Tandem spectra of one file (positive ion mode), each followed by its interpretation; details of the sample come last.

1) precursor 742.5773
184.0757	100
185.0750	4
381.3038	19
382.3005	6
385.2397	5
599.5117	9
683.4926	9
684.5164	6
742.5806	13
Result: The ion is C40H82NNaO7P+. Class: Glycerophospholipids. This ion alone may not settle the call. Confidence 0.97. RT 512 s.

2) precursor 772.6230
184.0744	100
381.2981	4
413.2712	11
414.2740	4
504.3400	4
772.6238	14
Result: Level 3: PC O-36:2 | C44H86NO7P | [M+H]+. RT 501 s.

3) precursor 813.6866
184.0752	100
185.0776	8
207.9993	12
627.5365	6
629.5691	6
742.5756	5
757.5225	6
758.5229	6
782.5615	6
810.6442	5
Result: SM 42:2;O2, C47H93N2O6P, [M+H]+; sphingomyelin by its class-specific fragments. RT 527 s.

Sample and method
Organism or sample type: Homo sapiens
Acquired on: maXis
Preparation in this study: Mucus samples analysed by UPLC-MS/MS on a maXis QTOF instrument.
Material: sinus mucus
Study: CF sinusitis samples
Accession: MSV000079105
